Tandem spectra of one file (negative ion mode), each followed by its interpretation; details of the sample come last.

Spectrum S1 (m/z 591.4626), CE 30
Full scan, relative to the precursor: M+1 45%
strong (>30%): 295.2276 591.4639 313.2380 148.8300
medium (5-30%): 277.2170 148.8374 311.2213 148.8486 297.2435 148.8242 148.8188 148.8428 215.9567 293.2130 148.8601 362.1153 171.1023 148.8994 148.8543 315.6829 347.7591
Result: Ion formula C36H63O6-; adduct and structure open. Elutes at 7.4 min.
Assigned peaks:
- 171.1023 C9H15O3-
- 277.2170 C18H29O2-
- 293.2130 C18H29O3-
- 295.2276 C18H31O3-
- 297.2435 C18H33O3-
- 311.2213 C18H31O4-
- 313.2380 C18H33O4-
- 591.4639 C36H63O6- precursor

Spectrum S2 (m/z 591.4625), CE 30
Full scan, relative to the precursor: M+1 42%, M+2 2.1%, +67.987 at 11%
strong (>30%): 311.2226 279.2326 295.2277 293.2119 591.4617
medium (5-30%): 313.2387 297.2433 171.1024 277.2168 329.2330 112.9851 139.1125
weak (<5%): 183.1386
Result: Ion formula C36H63O6-; adduct and structure open. Class: Fatty Acyls. Elutes at 7.6 min.
Assigned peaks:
- 139.1125 C9H15O-
- 171.1024 C9H15O3-
- 183.1386 C11H19O2-
- 277.2168 C18H29O2-
- 279.2326 C18H31O2-
- 293.2119 C18H29O3-
- 295.2277 C18H31O3-
- 297.2433 C18H33O3-
- 311.2226 C18H31O4-
- 313.2387 C18H33O4-
- 329.2330 C18H33O5-
- 591.4617 C36H63O6- precursor

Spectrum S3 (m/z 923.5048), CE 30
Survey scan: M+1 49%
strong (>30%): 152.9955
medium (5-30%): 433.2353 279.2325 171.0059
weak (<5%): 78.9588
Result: [M-H]- of C45H82O15P2: DLCL 36:4, CCCCCC=CC=CCCCCCCCCC(=O)OCC(O)COP(=O)(O)OCC(O)COP(=O)(O)OCC(O)COC(=O)CCCCCCCCC=CC=CCCCCC, or an isomer much like it. Class: Glycerophospholipids. Elutes at 7.8 min.
Assigned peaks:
- 78.9588 O3P-
- 152.9955 C3H6O5P-
- 171.0059 C3H8O6P-
- 279.2325 C18H31O2-
- 433.2353 C21H38O7P-
Ranked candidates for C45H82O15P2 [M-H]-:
- DLCL 36:4, CCCCCC=CC=CCCCCCCCCC(=O)OCC(O)COP(=O)(O)OCC(O)COP(=O)(O)OCC(O)COC(=O)CCCCCCCCC=CC=CCCCCC (42%)
- other (58%)

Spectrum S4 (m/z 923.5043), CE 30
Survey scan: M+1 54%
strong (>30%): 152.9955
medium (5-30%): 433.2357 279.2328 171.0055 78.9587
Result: [M-H]- of C45H82O15P2. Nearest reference: *OCC(O)COP(=O)(O)OCC(O)COP(=O)(O)OCC(O)CO* with * = 2 chains, 36:4 in total; the fit is partial. Elutes at 7.6 min.
Assigned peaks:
- 78.9587 O3P-
- 152.9955 C3H6O5P-
- 171.0055 C3H8O6P-
- 279.2328 C18H31O2-

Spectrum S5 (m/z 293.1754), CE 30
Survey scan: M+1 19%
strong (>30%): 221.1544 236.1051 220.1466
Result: Level 4: C17H25O4-. Elutes at 7.7 min.
Assigned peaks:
- 220.1466 C14H20O2-•
- 221.1544 C14H21O2- (C3H4O2 lost)
- 236.1051 C13H16O4-•

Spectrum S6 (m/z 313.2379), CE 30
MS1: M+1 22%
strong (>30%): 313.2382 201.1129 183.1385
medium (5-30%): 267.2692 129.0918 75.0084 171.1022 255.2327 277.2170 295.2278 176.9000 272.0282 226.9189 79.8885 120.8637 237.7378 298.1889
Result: Ion formula C18H33O4-; adduct and structure open. Class: Fatty Acyls. May be an in-source fragment. Elutes at 7.5 min.
Assigned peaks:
- 75.0084 C2H3O3-
- 129.0918 C7H13O2-
- 171.1022 C9H15O3-
- 183.1385 C11H19O2-
- 201.1129 C10H17O4-
- 255.2327 C16H31O2- (C2H2O2 lost)
- 277.2170 C18H29O2- (2 H2O lost)
- 295.2278 C18H31O3- (H2O lost)
- 313.2382 C18H33O4- precursor

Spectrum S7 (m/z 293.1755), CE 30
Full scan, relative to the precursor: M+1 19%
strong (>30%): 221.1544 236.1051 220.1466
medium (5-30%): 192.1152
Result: Formula only (level 4): ion C17H25O4-; adduct uncertain. Elutes at 7.4 min.
Assigned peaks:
- 220.1466 C14H20O2-•
- 221.1544 C14H21O2- (C3H4O2 lost)
- 236.1051 C13H16O4-•

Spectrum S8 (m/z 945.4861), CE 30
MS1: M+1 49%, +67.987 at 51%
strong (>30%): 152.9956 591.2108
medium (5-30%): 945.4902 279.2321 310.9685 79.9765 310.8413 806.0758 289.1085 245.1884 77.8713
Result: [M+Na-2H]- of C45H82O15P2: DLCL 36:4, CCCCCC=CC=CCCCCCCCCC(=O)OCC(O)COP(=O)(O)OCC(O)COP(=O)(O)OCC(O)COC(=O)CCCCCCCCC=CC=CCCCCC, or an isomer much like it. Class: Glycerophospholipids. This ion alone may not settle the call. Elutes at 7.6 min.
Assigned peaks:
- 245.1884 C15H26NaO-
- 279.2321 C18H31O2-
- 945.4902 C45H80NaO15P2- precursor

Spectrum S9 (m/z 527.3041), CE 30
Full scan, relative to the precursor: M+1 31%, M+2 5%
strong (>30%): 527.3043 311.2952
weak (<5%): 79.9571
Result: Ion C28H47O7S-, likely [M-H]- of C28H48O7S; structure open. Elutes at 7.7 min.
Assigned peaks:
- 311.2952 C20H39O2-
- 527.3043 C28H47O7S- precursor

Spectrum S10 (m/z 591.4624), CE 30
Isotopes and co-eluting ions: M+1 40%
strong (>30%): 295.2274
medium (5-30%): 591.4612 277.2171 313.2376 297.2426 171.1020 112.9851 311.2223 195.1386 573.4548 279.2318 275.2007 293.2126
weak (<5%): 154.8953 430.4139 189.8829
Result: Ion formula C36H63O6-; adduct and structure open. Elutes at 7.5 min.
Assigned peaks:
- 171.1020 C9H15O3-
- 195.1386 C12H19O2-
- 275.2007 C18H27O2-
- 277.2171 C18H29O2-
- 279.2318 C18H31O2-
- 293.2126 C18H29O3-
- 295.2274 C18H31O3-
- 297.2426 C18H33O3-
- 311.2223 C18H31O4-
- 313.2376 C18H33O4-
- 573.4548 C36H61O5- (H2O lost)
- 591.4612 C36H63O6- precursor

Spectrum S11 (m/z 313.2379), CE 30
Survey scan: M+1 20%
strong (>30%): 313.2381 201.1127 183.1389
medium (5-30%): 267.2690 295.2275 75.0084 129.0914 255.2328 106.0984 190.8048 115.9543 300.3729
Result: Ion formula C18H33O4-; adduct and structure open. Class: Fatty Acyls. May be an in-source fragment. Elutes at 7.6 min.
Assigned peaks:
- 75.0084 C2H3O3-
- 129.0914 C7H13O2-
- 183.1389 C11H19O2-
- 201.1127 C10H17O4-
- 255.2328 C16H31O2- (C2H2O2 lost)
- 295.2275 C18H31O3- (H2O lost)
- 313.2381 C18H33O4- precursor

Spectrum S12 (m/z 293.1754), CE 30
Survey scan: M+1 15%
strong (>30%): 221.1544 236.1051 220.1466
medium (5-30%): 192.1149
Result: Level 4: C17H25O4-. Elutes at 7.6 min.
Assigned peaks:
- 220.1466 C14H20O2-•
- 221.1544 C14H21O2- (C3H4O2 lost)
- 236.1051 C13H16O4-•

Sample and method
Species: Helicoverpa armigera
MS platform: Thermo Fusion Tribrid Orbitrap
Sample metadata: time: early response (0.5-6 h); medium: artificial diet; treatment: artificial diet with rCanPI-7 protease inhibitor; material: whole larvae; method: negative mode; chromatography: Reversed phase; ACQUITY UPLC HSS T3 (100 x 2.1mm,1.8um)
Study: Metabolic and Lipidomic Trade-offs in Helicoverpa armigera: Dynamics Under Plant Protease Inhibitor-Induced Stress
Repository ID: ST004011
